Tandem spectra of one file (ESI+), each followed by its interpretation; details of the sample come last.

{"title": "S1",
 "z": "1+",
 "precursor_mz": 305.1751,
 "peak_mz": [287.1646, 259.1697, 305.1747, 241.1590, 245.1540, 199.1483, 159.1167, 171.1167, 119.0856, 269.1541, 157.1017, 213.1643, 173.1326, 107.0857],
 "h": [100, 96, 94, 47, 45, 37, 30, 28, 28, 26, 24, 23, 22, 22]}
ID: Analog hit: Psilostachyin B | C=C1C(=O)OC2C1CCC(C)=C1CCC(=O)OC12C | [M+H]+ | delta +42.0470 | +C3H6. Ion C18H25O4+, neutral C18H24O4. Treat the relationship as a lead only. Eluted at 8.8 min.
Peak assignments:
  107.0857: C8H11+ (loss of C10H14O4)
  119.0856: C9H11+ (loss of C9H14O4)
  157.1017: C12H13+ (loss of C6H12O4)
  159.1167: C12H15+ (loss of C6H10O4)
  171.1167: C13H15+ (loss of C5H10O4)
  173.1326: C13H17+ (loss of C5H8O4)
  199.1483: C15H19+ (loss of C3H6O4)
  213.1643: C16H21+ (loss of C2H4O4)
  241.1590: C17H21O+ (loss of CH2O2 + H2O)
  245.1540: C16H21O2+ (loss of C2H4O2)
  259.1697: C17H23O2+ (loss of CH2O2)
  269.1541: C18H21O2+ (loss of 2 H2O)
  287.1646: C18H23O3+ (loss of H2O)
  305.1747: C18H25O4+ precursor

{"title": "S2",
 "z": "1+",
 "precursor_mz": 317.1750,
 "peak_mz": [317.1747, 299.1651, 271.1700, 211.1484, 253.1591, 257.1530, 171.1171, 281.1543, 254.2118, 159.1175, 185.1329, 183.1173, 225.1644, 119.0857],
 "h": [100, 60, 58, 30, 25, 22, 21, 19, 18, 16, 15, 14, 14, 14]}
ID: Ion formula C19H25O4+; adduct and structure open. Eluted at 8.8 min.
Peak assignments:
  119.0857: C9H11+ (loss of C10H14O4)
  159.1175: C12H15+ (loss of C7H10O4)
  171.1171: C13H15+ (loss of C6H10O4)
  183.1173: C14H15+ (loss of C5H10O4)
  185.1329: C14H17+ (loss of C5H8O4)
  211.1484: C16H19+ (loss of C3H6O4)
  225.1644: C17H21+ (loss of C2H4O4)
  253.1591: C18H21O+ (loss of CH2O2 + H2O)
  257.1530: C17H21O2+ (loss of C2H4O2)
  271.1700: C18H23O2+ (loss of CH2O2)
  281.1543: C19H21O2+ (loss of 2 H2O)
  299.1651: C19H23O3+ (loss of H2O)
  317.1747: C19H25O4+ precursor

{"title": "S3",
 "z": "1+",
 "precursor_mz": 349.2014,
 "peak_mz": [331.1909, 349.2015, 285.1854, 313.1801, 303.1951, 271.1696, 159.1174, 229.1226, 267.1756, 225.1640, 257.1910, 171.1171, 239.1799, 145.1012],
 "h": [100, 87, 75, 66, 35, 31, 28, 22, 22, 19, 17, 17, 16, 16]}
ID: Ion formula C20H29O5+; adduct and structure open. Eluted at 8.8 min.
Peak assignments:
  145.1012: C11H13+
  159.1174: C12H15+ (loss of C8H14O5)
  171.1171: C13H15+ (loss of C7H14O5)
  225.1640: C17H21+ (loss of C3H8O5)
  229.1226: C15H17O2+ (loss of C5H12O3)
  239.1799: C18H23+ (loss of C2H6O5)
  257.1910: C18H25O+ (loss of C2H4O4)
  267.1756: C19H23O+ (loss of CH6O4)
  271.1696: C18H23O2+ (loss of C2H6O3)
  285.1854: C19H25O2+ (loss of CH2O2 + H2O)
  303.1951: C19H27O3+ (loss of CH2O2)
  313.1801: C20H25O3+ (loss of 2 H2O)
  331.1909: C20H27O4+ (loss of H2O)
  349.2015: C20H29O5+ precursor

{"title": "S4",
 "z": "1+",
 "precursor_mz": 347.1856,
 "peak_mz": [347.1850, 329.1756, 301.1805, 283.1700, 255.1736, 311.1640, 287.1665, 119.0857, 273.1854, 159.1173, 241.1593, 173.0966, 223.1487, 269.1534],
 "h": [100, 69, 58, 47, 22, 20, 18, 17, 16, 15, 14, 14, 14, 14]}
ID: Ion formula C20H27O5+; adduct and structure open. Eluted at 8.8 min.
Peak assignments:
  119.0857: C9H11+
  159.1173: C12H15+ (loss of C8H12O5)
  173.0966: C12H13O+ (loss of C8H14O4)
  223.1487: C17H19+ (loss of C3H8O5)
  241.1593: C17H21O+ (loss of C3H6O4)
  269.1534: C18H21O2+ (loss of C2H6O3)
  273.1854: C18H25O2+ (loss of C2H2O3)
  283.1700: C19H23O2+ (loss of CH2O2 + H2O)
  301.1805: C19H25O3+ (loss of CH2O2)
  311.1640: C20H23O3+ (loss of 2 H2O)
  329.1756: C20H25O4+ (loss of H2O)
  347.1850: C20H27O5+ precursor

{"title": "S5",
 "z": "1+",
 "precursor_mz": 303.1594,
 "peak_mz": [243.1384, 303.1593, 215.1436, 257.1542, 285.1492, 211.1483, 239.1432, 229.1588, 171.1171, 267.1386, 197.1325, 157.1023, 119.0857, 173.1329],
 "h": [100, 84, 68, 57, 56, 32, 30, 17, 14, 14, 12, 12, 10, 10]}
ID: Ion formula C18H23O4+; adduct and structure open. Eluted at 8.9 min.
Peak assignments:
  119.0857: C9H11+ (loss of C9H12O4)
  157.1023: C12H13+ (loss of C6H10O4)
  171.1171: C13H15+ (loss of C5H8O4)
  173.1329: C13H17+ (loss of C5H6O4)
  197.1325: C15H17+ (loss of C3H6O4)
  211.1483: C16H19+ (loss of C2H4O4)
  215.1436: C15H19O+ (loss of C3H4O3)
  229.1588: C16H21O+ (loss of C2H2O3)
  239.1432: C17H19O+ (loss of CH2O2 + H2O)
  243.1384: C16H19O2+ (loss of C2H4O2)
  257.1542: C17H21O2+ (loss of CH2O2)
  267.1386: C18H19O2+ (loss of 2 H2O)
  285.1492: C18H21O3+ (loss of H2O)
  303.1593: C18H23O4+ precursor

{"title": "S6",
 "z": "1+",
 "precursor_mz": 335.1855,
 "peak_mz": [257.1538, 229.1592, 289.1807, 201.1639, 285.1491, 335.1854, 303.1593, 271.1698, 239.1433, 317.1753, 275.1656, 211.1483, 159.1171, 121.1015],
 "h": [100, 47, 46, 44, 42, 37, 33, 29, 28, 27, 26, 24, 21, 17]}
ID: Ion formula C19H27O5+; adduct and structure open. Eluted at 8.9 min.
Peak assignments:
  121.1015: C9H13+
  159.1171: C12H15+ (loss of C7H12O5)
  201.1639: C15H21+ (loss of C4H6O5)
  211.1483: C16H19+ (loss of C3H8O5)
  229.1592: C16H21O+ (loss of C3H6O4)
  239.1433: C17H19O+ (loss of C2H8O4)
  257.1538: C17H21O2+ (loss of C2H6O3)
  271.1698: C18H23O2+ (loss of CH2O2 + H2O)
  285.1491: C18H21O3+ (loss of CH6O2)
  289.1807: C18H25O3+ (loss of CH2O2)
  303.1593: C18H23O4+ (loss of CH4O)
  317.1753: C19H25O4+ (loss of H2O)
  335.1854: C19H27O5+ precursor

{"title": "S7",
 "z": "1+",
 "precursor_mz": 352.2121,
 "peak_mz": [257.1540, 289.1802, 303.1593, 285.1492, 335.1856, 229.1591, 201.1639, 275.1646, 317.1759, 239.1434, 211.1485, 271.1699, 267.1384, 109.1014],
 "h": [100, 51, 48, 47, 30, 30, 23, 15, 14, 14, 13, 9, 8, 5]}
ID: Ion C19H30NO5+, likely [M+NH4]+ of C19H26O5; structure open. Eluted at 8.9 min.
Peak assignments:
  109.1014: C8H13+
  201.1639: C15H21+ (loss of C4H9NO5)
  211.1485: C16H19+ (loss of C3H11NO5)
  229.1591: C16H21O+ (loss of C3H9NO4)
  239.1434: C17H19O+ (loss of C2H11NO4)
  257.1540: C17H21O2+ (loss of C2H9NO3)
  267.1384: C18H19O2+ (loss of CH11NO3)
  271.1699: C18H23O2+ (loss of CH7NO3)
  275.1646: C17H23O3+ (loss of C2H7NO2)
  285.1492: C18H21O3+ (loss of CH9NO2)
  289.1802: C18H25O3+ (loss of CH5NO2)
  303.1593: C18H23O4+ (loss of CH7NO)
  317.1759: C19H25O4+ (loss of H2O + NH3)
  335.1856: C19H27O5+ (loss of NH3)

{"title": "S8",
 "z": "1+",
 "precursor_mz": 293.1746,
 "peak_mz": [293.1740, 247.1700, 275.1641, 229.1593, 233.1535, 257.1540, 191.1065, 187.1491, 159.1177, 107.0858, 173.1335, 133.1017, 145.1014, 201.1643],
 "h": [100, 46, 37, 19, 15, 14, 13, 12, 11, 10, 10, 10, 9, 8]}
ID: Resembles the [M+H]+ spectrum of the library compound (CC(C(=O)O)=C1CCC2(C)CCC(=O)C(C)C2C1=O, m/z 265.1434); the precursor differs by +C2H4. That gives C17H24O4 ([M+H]+). The formula is firmer than the structure. Eluted at 8.9 min.
Peak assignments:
  107.0858: C8H11+ (loss of C9H14O4)
  133.1017: C10H13+ (loss of C7H12O4)
  145.1014: C11H13+ (loss of C6H12O4)
  159.1177: C12H15+ (loss of C5H10O4)
  173.1335: C13H17+ (loss of C4H8O4)
  187.1491: C14H19+ (loss of C3H6O4)
  191.1065: C12H15O2+ (loss of C5H10O2)
  201.1643: C15H21+ (loss of C2H4O4)
  229.1593: C16H21O+ (loss of CH2O2 + H2O)
  233.1535: C15H21O2+ (loss of C2H4O2)
  247.1700: C16H23O2+ (loss of CH2O2)
  257.1540: C17H21O2+ (loss of 2 H2O)
  275.1641: C17H23O3+ (loss of H2O)
  293.1740: C17H25O4+ precursor

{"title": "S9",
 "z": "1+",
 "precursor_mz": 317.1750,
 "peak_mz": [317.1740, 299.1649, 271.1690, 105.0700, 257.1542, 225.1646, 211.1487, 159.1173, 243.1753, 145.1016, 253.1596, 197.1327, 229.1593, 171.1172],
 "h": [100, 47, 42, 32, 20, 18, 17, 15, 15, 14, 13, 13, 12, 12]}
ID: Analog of Psilostachyin B (C=C1C(=O)OC2C1CCC(C)=C1CCC(=O)OC12C); mass difference +54.0470, +C4H6. Likely C19H24O4, observed as [M+H]+. Treat the relationship as a lead only. Possibly an in-source product of S6. Eluted at 8.9 min.
Peak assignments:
  105.0700: C8H9+
  145.1016: C11H13+ (loss of C8H12O4)
  159.1173: C12H15+ (loss of C7H10O4)
  171.1172: C13H15+ (loss of C6H10O4)
  197.1327: C15H17+ (loss of C4H8O4)
  211.1487: C16H19+ (loss of C3H6O4)
  225.1646: C17H21+ (loss of C2H4O4)
  229.1593: C16H21O+ (loss of C3H4O3)
  243.1753: C17H23O+ (loss of C2H2O3)
  253.1596: C18H21O+ (loss of CH2O2 + H2O)
  257.1542: C17H21O2+ (loss of C2H4O2)
  271.1690: C18H23O2+ (loss of CH2O2)
  299.1649: C19H23O3+ (loss of H2O)
  317.1740: C19H25O4+ precursor

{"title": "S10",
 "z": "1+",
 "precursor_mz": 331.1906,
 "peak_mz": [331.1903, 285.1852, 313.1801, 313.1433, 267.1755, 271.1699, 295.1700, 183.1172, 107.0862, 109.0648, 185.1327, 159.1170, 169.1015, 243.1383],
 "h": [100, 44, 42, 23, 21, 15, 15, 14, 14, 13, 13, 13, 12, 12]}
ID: Ion formula C20H27O4+; adduct and structure open. Eluted at 9.0 min.
Peak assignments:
  107.0862: C8H11+
  109.0648: C7H9O+
  159.1170: C12H15+ (loss of C8H12O4)
  169.1015: C13H13+ (loss of C7H14O4)
  183.1172: C14H15+ (loss of C6H12O4)
  185.1327: C14H17+ (loss of C6H10O4)
  243.1383: C16H19O2+ (loss of C4H8O2)
  267.1755: C19H23O+ (loss of CH2O2 + H2O)
  271.1699: C18H23O2+ (loss of C2H4O2)
  285.1852: C19H25O2+ (loss of CH2O2)
  295.1700: C20H23O2+ (loss of 2 H2O)
  313.1801: C20H25O3+ (loss of H2O)
  331.1903: C20H27O4+ precursor

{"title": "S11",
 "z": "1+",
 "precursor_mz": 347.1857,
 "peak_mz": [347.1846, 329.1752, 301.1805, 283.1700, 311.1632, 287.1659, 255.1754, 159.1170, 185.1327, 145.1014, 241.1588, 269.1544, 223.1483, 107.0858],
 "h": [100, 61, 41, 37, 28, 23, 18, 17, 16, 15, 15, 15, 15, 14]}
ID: Ion formula C20H27O5+; adduct and structure open. Eluted at 9.0 min.
Peak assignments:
  107.0858: C8H11+
  145.1014: C11H13+
  159.1170: C12H15+ (loss of C8H12O5)
  185.1327: C14H17+ (loss of C6H10O5)
  223.1483: C17H19+ (loss of C3H8O5)
  241.1588: C17H21O+ (loss of C3H6O4)
  255.1754: C18H23O+ (loss of C2H4O4)
  269.1544: C18H21O2+ (loss of C2H6O3)
  283.1700: C19H23O2+ (loss of CH2O2 + H2O)
  301.1805: C19H25O3+ (loss of CH2O2)
  329.1752: C20H25O4+ (loss of H2O)
  347.1846: C20H27O5+ precursor

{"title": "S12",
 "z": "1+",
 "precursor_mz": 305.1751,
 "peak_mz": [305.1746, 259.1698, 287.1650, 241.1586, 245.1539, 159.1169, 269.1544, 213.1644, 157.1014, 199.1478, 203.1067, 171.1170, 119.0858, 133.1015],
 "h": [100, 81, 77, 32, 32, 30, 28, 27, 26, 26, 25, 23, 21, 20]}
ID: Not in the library, but it fragments like Psilostachyin B (C=C1C(=O)OC2C1CCC(C)=C1CCC(=O)OC12C) offset by +42.0470 = +C3H6. Likely C18H24O4, observed as [M+H]+. Treat the relationship as a lead only. Eluted at 9.0 min.
Peak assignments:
  119.0858: C9H11+ (loss of C9H14O4)
  133.1015: C10H13+ (loss of C8H12O4)
  157.1014: C12H13+ (loss of C6H12O4)
  159.1169: C12H15+ (loss of C6H10O4)
  171.1170: C13H15+ (loss of C5H10O4)
  199.1478: C15H19+ (loss of C3H6O4)
  203.1067: C13H15O2+ (loss of C5H10O2)
  213.1644: C16H21+ (loss of C2H4O4)
  241.1586: C17H21O+ (loss of CH2O2 + H2O)
  245.1539: C16H21O2+ (loss of C2H4O2)
  259.1698: C17H23O2+ (loss of CH2O2)
  269.1544: C18H21O2+ (loss of 2 H2O)
  287.1650: C18H23O3+ (loss of H2O)
  305.1746: C18H25O4+ precursor

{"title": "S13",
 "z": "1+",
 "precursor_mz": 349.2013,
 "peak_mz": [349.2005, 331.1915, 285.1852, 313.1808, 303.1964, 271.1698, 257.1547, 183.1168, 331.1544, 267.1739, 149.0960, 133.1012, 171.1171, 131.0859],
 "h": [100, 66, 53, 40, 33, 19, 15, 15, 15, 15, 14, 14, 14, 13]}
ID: Ion formula C20H29O5+; adduct and structure open. Eluted at 9.1 min.
Peak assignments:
  131.0859: C10H11+
  133.1012: C10H13+
  149.0960: C10H13O+
  171.1171: C13H15+ (loss of C7H14O5)
  183.1168: C14H15+ (loss of C6H14O5)
  257.1547: C17H21O2+ (loss of C3H8O3)
  267.1739: C19H23O+ (loss of CH6O4)
  271.1698: C18H23O2+ (loss of C2H6O3)
  285.1852: C19H25O2+ (loss of CH2O2 + H2O)
  303.1964: C19H27O3+ (loss of CH2O2)
  313.1808: C20H25O3+ (loss of 2 H2O)
  331.1915: C20H27O4+ (loss of H2O)
  349.2005: C20H29O5+ precursor

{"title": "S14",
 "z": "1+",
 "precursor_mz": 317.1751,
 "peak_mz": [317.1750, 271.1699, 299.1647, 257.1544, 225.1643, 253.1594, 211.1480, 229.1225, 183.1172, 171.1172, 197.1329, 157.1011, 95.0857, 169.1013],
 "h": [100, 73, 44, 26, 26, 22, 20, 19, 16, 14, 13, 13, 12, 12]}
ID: Ion C19H25O4+, likely [M+H]+ of C19H24O4; structure open. Eluted at 9.1 min.
Peak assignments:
  95.0857: C7H11+
  157.1011: C12H13+ (loss of C7H12O4)
  169.1013: C13H13+ (loss of C6H12O4)
  171.1172: C13H15+ (loss of C6H10O4)
  183.1172: C14H15+ (loss of C5H10O4)
  197.1329: C15H17+ (loss of C4H8O4)
  211.1480: C16H19+ (loss of C3H6O4)
  225.1643: C17H21+ (loss of C2H4O4)
  229.1225: C15H17O2+ (loss of C4H8O2)
  253.1594: C18H21O+ (loss of CH2O2 + H2O)
  257.1544: C17H21O2+ (loss of C2H4O2)
  271.1699: C18H23O2+ (loss of CH2O2)
  299.1647: C19H23O3+ (loss of H2O)
  317.1750: C19H25O4+ precursor

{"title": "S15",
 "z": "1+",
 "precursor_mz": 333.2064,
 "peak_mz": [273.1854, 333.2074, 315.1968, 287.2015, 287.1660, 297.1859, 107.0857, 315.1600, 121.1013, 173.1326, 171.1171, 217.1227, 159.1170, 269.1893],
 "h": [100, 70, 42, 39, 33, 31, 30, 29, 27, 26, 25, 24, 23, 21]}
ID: Ion formula C20H29O4+; adduct and structure open. Eluted at 9.1 min.
Peak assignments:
  107.0857: C8H11+
  121.1013: C9H13+
  159.1170: C12H15+ (loss of C8H14O4)
  171.1171: C13H15+ (loss of C7H14O4)
  173.1326: C13H17+ (loss of C7H12O4)
  217.1227: C14H17O2+ (loss of C6H12O2)
  273.1854: C18H25O2+ (loss of C2H4O2)
  287.2015: C19H27O2+ (loss of CH2O2)
  297.1859: C20H25O2+ (loss of 2 H2O)
  315.1968: C20H27O3+ (loss of H2O)
  333.2074: C20H29O4+ precursor

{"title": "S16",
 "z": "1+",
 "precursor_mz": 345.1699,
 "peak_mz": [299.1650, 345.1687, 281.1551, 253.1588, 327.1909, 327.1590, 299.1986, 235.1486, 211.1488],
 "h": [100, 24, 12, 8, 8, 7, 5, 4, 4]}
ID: Ion formula C20H25O5+; adduct and structure open. Eluted at 9.1 min.
Peak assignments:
  211.1488: C16H19+ (loss of C4H6O5)
  235.1486: C18H19+ (loss of C2H6O5)
  253.1588: C18H21O+ (loss of C2H4O4)
  299.1650: C19H23O3+ (loss of CH2O2)
  327.1590: C20H23O4+ (loss of H2O)
  345.1687: C20H25O5+ precursor

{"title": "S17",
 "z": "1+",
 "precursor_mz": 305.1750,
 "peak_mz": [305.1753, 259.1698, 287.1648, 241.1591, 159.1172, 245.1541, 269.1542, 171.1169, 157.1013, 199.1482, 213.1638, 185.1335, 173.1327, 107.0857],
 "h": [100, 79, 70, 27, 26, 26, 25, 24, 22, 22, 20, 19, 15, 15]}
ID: Ion formula C18H25O4+; adduct and structure open. Eluted at 9.1 min.
Peak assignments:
  107.0857: C8H11+ (loss of C10H14O4)
  157.1013: C12H13+ (loss of C6H12O4)
  159.1172: C12H15+ (loss of C6H10O4)
  171.1169: C13H15+ (loss of C5H10O4)
  173.1327: C13H17+ (loss of C5H8O4)
  185.1335: C14H17+ (loss of C4H8O4)
  199.1482: C15H19+ (loss of C3H6O4)
  213.1638: C16H21+ (loss of C2H4O4)
  241.1591: C17H21O+ (loss of CH2O2 + H2O)
  245.1541: C16H21O2+ (loss of C2H4O2)
  259.1698: C17H23O2+ (loss of CH2O2)
  269.1542: C18H21O2+ (loss of 2 H2O)
  287.1648: C18H23O3+ (loss of H2O)
  305.1753: C18H25O4+ precursor

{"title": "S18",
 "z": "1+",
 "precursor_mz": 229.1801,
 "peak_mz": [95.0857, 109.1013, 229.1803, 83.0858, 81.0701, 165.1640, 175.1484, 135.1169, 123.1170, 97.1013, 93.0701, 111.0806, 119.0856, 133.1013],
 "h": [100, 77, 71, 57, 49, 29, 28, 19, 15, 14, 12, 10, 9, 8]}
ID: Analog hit: Brassylic acid | O=C(O)CCCCCCCCCCCC(=O)O | [M+H-H2O]+ | delta +2.0157 | +H2. Ion formula C13H25O3+. Likely change: two more hydrogens (a reduced form). The formula is firmer than the structure. Eluted at 9.1 min.
Peak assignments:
  81.0701: C6H9+ (loss of C7H16O3)
  83.0858: C6H11+ (loss of C7H14O3)
  93.0701: C7H9+ (loss of C6H16O3)
  95.0857: C7H11+ (loss of C6H14O3)
  97.1013: C7H13+ (loss of C6H12O3)
  109.1013: C8H13+ (loss of C5H12O3)
  111.0806: C7H11O+ (loss of C6H14O2)
  119.0856: C9H11+ (loss of C4H14O3)
  123.1170: C9H15+ (loss of C4H10O3)
  133.1013: C10H13+ (loss of C3H12O3)
  135.1169: C10H15+ (loss of C3H10O3)
  165.1640: C12H21+ (loss of CH2O2 + H2O)
  175.1484: C13H19+ (loss of 3 H2O)
  229.1803: C13H25O3+ precursor

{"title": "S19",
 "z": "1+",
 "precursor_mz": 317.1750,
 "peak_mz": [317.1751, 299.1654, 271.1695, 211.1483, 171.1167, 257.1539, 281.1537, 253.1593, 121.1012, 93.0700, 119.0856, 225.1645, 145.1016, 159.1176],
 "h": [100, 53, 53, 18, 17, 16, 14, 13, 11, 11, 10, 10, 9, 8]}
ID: Ion formula C19H25O4+; adduct and structure open. Eluted at 9.2 min.
Peak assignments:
  93.0700: C7H9+
  119.0856: C9H11+ (loss of C10H14O4)
  121.1012: C9H13+ (loss of C10H12O4)
  145.1016: C11H13+ (loss of C8H12O4)
  159.1176: C12H15+ (loss of C7H10O4)
  171.1167: C13H15+ (loss of C6H10O4)
  211.1483: C16H19+ (loss of C3H6O4)
  225.1645: C17H21+ (loss of C2H4O4)
  253.1593: C18H21O+ (loss of CH2O2 + H2O)
  257.1539: C17H21O2+ (loss of C2H4O2)
  271.1695: C18H23O2+ (loss of CH2O2)
  281.1537: C19H21O2+ (loss of 2 H2O)
  299.1654: C19H23O3+ (loss of H2O)
  317.1751: C19H25O4+ precursor

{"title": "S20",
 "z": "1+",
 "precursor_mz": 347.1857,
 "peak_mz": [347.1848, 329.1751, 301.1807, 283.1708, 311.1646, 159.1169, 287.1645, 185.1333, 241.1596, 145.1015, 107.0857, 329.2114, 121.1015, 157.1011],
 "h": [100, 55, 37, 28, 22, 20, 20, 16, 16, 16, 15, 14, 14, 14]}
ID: Ion formula C20H27O5+; adduct and structure open. Eluted at 9.2 min.
Peak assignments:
  107.0857: C8H11+
  121.1015: C9H13+
  145.1015: C11H13+
  157.1011: C12H13+ (loss of C8H14O5)
  159.1169: C12H15+ (loss of C8H12O5)
  185.1333: C14H17+ (loss of C6H10O5)
  241.1596: C17H21O+ (loss of C3H6O4)
  287.1645: C18H23O3+ (loss of C2H4O2)
  301.1807: C19H25O3+ (loss of CH2O2)
  311.1646: C20H23O3+ (loss of 2 H2O)
  329.1751: C20H25O4+ (loss of H2O)
  347.1848: C20H27O5+ precursor

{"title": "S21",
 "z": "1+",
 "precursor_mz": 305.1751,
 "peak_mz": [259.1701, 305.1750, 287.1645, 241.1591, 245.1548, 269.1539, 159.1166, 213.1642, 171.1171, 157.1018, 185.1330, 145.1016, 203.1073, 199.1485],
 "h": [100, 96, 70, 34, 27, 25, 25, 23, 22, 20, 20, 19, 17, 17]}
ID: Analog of Psilostachyin B (C=C1C(=O)OC2C1CCC(C)=C1CCC(=O)OC12C); mass difference +42.0470, +C3H6. Likely C18H24O4, observed as [M+H]+. Treat the relationship as a lead only. Eluted at 9.2 min.
Peak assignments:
  145.1016: C11H13+ (loss of C7H12O4)
  157.1018: C12H13+ (loss of C6H12O4)
  159.1166: C12H15+ (loss of C6H10O4)
  171.1171: C13H15+ (loss of C5H10O4)
  185.1330: C14H17+ (loss of C4H8O4)
  199.1485: C15H19+ (loss of C3H6O4)
  203.1073: C13H15O2+ (loss of C5H10O2)
  213.1642: C16H21+ (loss of C2H4O4)
  241.1591: C17H21O+ (loss of CH2O2 + H2O)
  245.1548: C16H21O2+ (loss of C2H4O2)
  259.1701: C17H23O2+ (loss of CH2O2)
  269.1539: C18H21O2+ (loss of 2 H2O)
  287.1645: C18H23O3+ (loss of H2O)
  305.1750: C18H25O4+ precursor

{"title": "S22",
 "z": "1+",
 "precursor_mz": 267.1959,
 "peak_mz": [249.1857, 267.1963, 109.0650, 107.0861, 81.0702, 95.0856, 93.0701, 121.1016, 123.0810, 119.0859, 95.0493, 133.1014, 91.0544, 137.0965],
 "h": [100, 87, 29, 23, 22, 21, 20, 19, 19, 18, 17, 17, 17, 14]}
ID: Ion C16H27O3+, likely [M+H]+ of C16H26O3; structure open. Eluted at 9.2 min.
Peak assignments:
  81.0702: C6H9+ (loss of C10H18O3)
  91.0544: C7H7+ (loss of C9H20O3)
  93.0701: C7H9+ (loss of C9H18O3)
  95.0493: C6H7O+ (loss of C10H20O2)
  95.0856: C7H11+ (loss of C9H16O3)
  107.0861: C8H11+ (loss of C8H16O3)
  109.0650: C7H9O+ (loss of C9H18O2)
  119.0859: C9H11+ (loss of C7H16O3)
  121.1016: C9H13+ (loss of C7H14O3)
  123.0810: C8H11O+ (loss of C8H16O2)
  133.1014: C10H13+ (loss of C6H14O3)
  137.0965: C9H13O+ (loss of C7H14O2)
  249.1857: C16H25O2+ (loss of H2O)
  267.1963: C16H27O3+ precursor
Chance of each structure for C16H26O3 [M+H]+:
  9-(5-propylfuran-2-yl)nonanoic acid, CCCc1ccc(CCCCCCCCC(=O)O)o1 (0.08)
  3,4-Dimethyl-5-propyl-2-furanheptanoic acid, CCCc1oc(CCCCCCC(=O)O)c(C)c1C (0.05)
  not listed (0.87)

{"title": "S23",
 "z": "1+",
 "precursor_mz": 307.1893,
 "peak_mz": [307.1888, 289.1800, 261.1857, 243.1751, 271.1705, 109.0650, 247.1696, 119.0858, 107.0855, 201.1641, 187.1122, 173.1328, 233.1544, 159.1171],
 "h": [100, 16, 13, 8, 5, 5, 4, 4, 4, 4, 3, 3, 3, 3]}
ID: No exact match. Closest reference: parthenolide, C=C1C(=O)OC2C1CCC(C)=CCCC1(C)OC21 ([M+H]+ 249.1485), shifted by +58.0419 (+C3H6O). Formula C18H26O4, [M+H]+. The scaffold is a hypothesis. Eluted at 9.2 min.
Peak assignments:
  107.0855: C8H11+
  109.0650: C7H9O+ (loss of C11H18O3)
  119.0858: C9H11+ (loss of C9H16O4)
  159.1171: C12H15+ (loss of C6H12O4)
  187.1122: C13H15O+ (loss of C5H12O3)
  233.1544: C15H21O2+ (loss of C3H6O2)
  243.1751: C17H23O+ (loss of CH2O2 + H2O)
  247.1696: C16H23O2+ (loss of C2H4O2)
  261.1857: C17H25O2+ (loss of CH2O2)
  271.1705: C18H23O2+ (loss of 2 H2O)
  289.1800: C18H25O3+ (loss of H2O)
  307.1888: C18H27O4+ precursor

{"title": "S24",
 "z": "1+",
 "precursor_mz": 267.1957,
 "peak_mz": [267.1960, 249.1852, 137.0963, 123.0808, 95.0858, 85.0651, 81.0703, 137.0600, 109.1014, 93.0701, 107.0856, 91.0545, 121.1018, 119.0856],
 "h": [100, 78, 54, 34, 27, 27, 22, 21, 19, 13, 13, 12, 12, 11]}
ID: Ion C16H27O3+, likely [M+H]+ of C16H26O3; structure open. Eluted at 9.3 min.
Peak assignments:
  81.0703: C6H9+ (loss of C10H18O3)
  85.0651: C5H9O+ (loss of C11H18O2)
  91.0545: C7H7+ (loss of C9H20O3)
  93.0701: C7H9+ (loss of C9H18O3)
  95.0858: C7H11+ (loss of C9H16O3)
  107.0856: C8H11+ (loss of C8H16O3)
  109.1014: C8H13+ (loss of C8H14O3)
  119.0856: C9H11+ (loss of C7H16O3)
  121.1018: C9H13+ (loss of C7H14O3)
  123.0808: C8H11O+ (loss of C8H16O2)
  137.0600: C8H9O2+ (loss of C8H18O)
  137.0963: C9H13O+ (loss of C7H14O2)
  249.1852: C16H25O2+ (loss of H2O)
  267.1960: C16H27O3+ precursor
Chance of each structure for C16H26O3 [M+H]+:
  9-(5-propylfuran-2-yl)nonanoic acid, CCCc1ccc(CCCCCCCCC(=O)O)o1 (0.24)
  5-Butyl-2-furanoctanoic acid, CCCCc1ccc(CCCCCCCC(=O)O)o1 (0.13)
  not listed (0.63)

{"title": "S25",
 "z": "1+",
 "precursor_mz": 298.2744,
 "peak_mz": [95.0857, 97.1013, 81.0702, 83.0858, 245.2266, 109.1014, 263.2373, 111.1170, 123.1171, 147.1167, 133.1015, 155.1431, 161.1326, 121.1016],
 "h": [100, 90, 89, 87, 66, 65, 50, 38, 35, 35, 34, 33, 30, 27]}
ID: Ion formula C18H36NO2+; adduct and structure open. Likely class: Fatty Acyls. Eluted at 9.4 min.
Peak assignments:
  81.0702: C6H9+
  83.0858: C6H11+
  95.0857: C7H11+
  97.1013: C7H13+
  109.1014: C8H13+ (loss of C10H23NO2)
  111.1170: C8H15+ (loss of C10H21NO2)
  121.1016: C9H13+ (loss of C9H23NO2)
  123.1171: C9H15+ (loss of C9H21NO2)
  133.1015: C10H13+ (loss of C8H23NO2)
  147.1167: C11H15+ (loss of C7H21NO2)
  155.1431: C10H19O+ (loss of C8H17NO)
  161.1326: C12H17+ (loss of C6H19NO2)
  245.2266: C18H29+ (loss of 2 H2O + NH3)
  263.2373: C18H31O+ (loss of H2O + NH3)

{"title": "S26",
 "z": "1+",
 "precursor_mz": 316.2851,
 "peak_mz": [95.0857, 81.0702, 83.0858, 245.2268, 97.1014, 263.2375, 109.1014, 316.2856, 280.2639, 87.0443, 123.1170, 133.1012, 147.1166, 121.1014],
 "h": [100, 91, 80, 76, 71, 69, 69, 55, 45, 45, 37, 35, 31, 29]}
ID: Ion formula C18H38NO3+; adduct and structure open. Eluted at 9.4 min.
Peak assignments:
  81.0702: C6H9+
  83.0858: C6H11+
  87.0443: C4H7O2+
  95.0857: C7H11+
  97.1014: C7H13+
  109.1014: C8H13+
  121.1014: C9H13+ (loss of C9H25NO3)
  123.1170: C9H15+ (loss of C9H23NO3)
  133.1012: C10H13+ (loss of C8H25NO3)
  147.1166: C11H15+ (loss of C7H23NO3)
  245.2268: C18H29+ (loss of H9NO3)
  263.2375: C18H31O+ (loss of 2 H2O + NH3)
  280.2639: C18H34NO+ (loss of 2 H2O)
  316.2856: C18H38NO3+ precursor

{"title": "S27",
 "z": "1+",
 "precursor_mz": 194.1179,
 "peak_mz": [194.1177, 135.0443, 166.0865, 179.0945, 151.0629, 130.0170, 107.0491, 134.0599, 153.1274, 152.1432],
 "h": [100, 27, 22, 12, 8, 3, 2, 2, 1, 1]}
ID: Ion formula C11H16NO2+; adduct and structure open. Eluted at 9.5 min.
Peak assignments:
  107.0491: C7H7O+ (loss of C4H9NO)
  134.0599: C8H8NO+ (loss of C3H8O)
  135.0443: C8H7O2+ (loss of C3H9N)
  151.0629: C8H9NO2+•
  166.0865: C9H12NO2+ (loss of C2H4)
  179.0945: C10H13NO2+•
  194.1177: C11H16NO2+ precursor
Chance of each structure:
  Ethyl 4-(dimethylamino)benzoate, CCOC(=O)c1ccc(N(C)C)cc1 as [M+H]+ (0.24)
  2-ethoxy-4-[1-hydroxy-2-(methylamino)ethyl]phenol, CCOc1cc(C(O)CNC)ccc1O as [M+H-H2O]+ (0.07)
  not listed (0.69)

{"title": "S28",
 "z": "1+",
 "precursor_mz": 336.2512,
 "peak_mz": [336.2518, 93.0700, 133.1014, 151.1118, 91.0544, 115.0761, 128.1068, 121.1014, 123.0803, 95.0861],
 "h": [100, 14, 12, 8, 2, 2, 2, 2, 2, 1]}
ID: Ion formula C18H35NNaO3+; adduct and structure open. Another ion of the same compound would help confirm this. Eluted at 9.9 min.
Peak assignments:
  91.0544: C7H7+
  93.0700: C7H9+
  95.0861: C7H11+
  115.0761: C6H11O2+
  121.1014: C9H13+
  123.0803: C8H11O+
  128.1068: C7H14NO+
  133.1014: C10H13+
  151.1118: C10H15O+ (loss of C8H20NNaO2)
  336.2518: C18H35NNaO3+ precursor

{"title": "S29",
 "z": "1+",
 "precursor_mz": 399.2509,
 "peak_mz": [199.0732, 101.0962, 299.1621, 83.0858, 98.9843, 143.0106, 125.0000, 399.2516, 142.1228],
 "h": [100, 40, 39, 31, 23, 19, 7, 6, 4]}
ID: C18H39O7P, seen as [M+H]+. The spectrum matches Tri(butoxyethyl)phosphate, CCCCOCCOP(=O)(OCCOCCCC)OCCOCCCC (MSI level 2). Class: Organic phosphoric acids and derivatives. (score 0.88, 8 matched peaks). Eluted at 10.4 min.
Peak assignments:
  83.0858: C6H11+
  98.9843: H4O4P+
  101.0962: C6H13O+
  125.0000: C2H6O4P+
  143.0106: C2H8O5P+
  199.0732: C6H16O5P+
  299.1621: C12H28O6P+ (loss of C6H12O)
  399.2516: C18H40O7P+ precursor

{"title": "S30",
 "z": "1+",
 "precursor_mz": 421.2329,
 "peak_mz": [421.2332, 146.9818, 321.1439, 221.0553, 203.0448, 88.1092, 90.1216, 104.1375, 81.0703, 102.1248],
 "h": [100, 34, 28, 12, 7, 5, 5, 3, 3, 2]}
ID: Ion C18H39NaO7P+, likely [M+Na]+ of C18H39O7P; structure open. Likely class: Organic phosphoric acids and derivatives. Eluted at 10.6 min.
Peak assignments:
  81.0703: C6H9+
  146.9818: C2H5NaO4P+
  203.0448: C6H13NaO4P+
  221.0553: C6H15NaO5P+
  321.1439: C12H27NaO6P+ (loss of C6H12O)
  421.2332: C18H39NaO7P+ precursor
Chance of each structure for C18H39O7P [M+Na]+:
  Tri(butoxyethyl)phosphate, CCCCOCCOP(=O)(OCCOCCCC)OCCOCCCC (0.17)
  not listed (0.83)

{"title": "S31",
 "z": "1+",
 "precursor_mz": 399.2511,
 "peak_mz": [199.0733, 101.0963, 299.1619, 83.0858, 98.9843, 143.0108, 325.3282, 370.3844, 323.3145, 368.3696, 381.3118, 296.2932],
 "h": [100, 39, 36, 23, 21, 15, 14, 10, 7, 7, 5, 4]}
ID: Formula C18H39O7P, ion [M+H]+. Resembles Tri(butoxyethyl)phosphate (CCCCOCCOP(=O)(OCCOCCCC)OCCOCCCC) but not peak for peak; possibly an isomer. Class: Organic phosphoric acids and derivatives. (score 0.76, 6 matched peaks). Eluted at 10.6 min.
Peak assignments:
  83.0858: C6H11+
  98.9843: H4O4P+
  101.0963: C6H13O+
  143.0108: C2H8O5P+
  199.0733: C6H16O5P+
  299.1619: C12H28O6P+ (loss of C6H12O)

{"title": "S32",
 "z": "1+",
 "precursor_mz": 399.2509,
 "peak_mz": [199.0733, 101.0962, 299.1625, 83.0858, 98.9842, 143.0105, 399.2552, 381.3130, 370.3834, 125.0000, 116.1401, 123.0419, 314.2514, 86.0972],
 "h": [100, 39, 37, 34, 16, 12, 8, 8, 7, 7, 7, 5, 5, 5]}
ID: [M+H]+ of C18H39O7P. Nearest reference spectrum Tri(butoxyethyl)phosphate, CCCCOCCOP(=O)(OCCOCCCC)OCCOCCCC; the fit is partial, so an isomer is as likely. (Organic acids and derivatives > Organic phosphoric acids and derivatives). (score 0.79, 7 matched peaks). Eluted at 10.7 min.
Peak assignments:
  83.0858: C6H11+
  98.9842: H4O4P+
  101.0962: C6H13O+
  125.0000: C2H6O4P+
  143.0105: C2H8O5P+
  199.0733: C6H16O5P+
  299.1625: C12H28O6P+ (loss of C6H12O)
  399.2552: C18H40O7P+ precursor

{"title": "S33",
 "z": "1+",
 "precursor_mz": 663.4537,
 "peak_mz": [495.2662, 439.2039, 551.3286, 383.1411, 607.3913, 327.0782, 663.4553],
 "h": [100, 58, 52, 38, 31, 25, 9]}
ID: [M+H]+ of Tris(2,4-di-tert-butylphenyl)phosphate (C42H63O4P); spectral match. CC(C)(C)c1ccc(OP(=O)(Oc2ccc(C(C)(C)C)cc2C(C)(C)C)Oc2ccc(C(C)(C)C)cc2C(C)(C)C)c(C(C)(C)C)c1. Compound class: Organic acids and derivatives / Organic phosphoric acids and derivatives. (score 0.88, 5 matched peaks). Eluted at 11.0 min.
Peak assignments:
  383.1411: C22H24O4P+
  439.2039: C26H32O4P+
  495.2662: C30H40O4P+ (loss of C12H24)
  551.3286: C34H48O4P+ (loss of C8H16)
  607.3913: C38H56O4P+ (loss of C4H8)
  663.4553: C42H64O4P+ precursor

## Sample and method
Source given for the study: environmental samples
Mass spectrometer: Q Exactive
Study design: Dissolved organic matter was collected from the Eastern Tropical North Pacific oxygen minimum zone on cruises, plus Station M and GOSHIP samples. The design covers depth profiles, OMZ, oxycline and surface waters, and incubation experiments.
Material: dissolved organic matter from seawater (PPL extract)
Extract: solid phase extraction (PPL), methanol
Method: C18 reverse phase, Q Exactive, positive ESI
Title: Lab ETNP 2017 and 2018
Tags: DOM, marine metabolomes
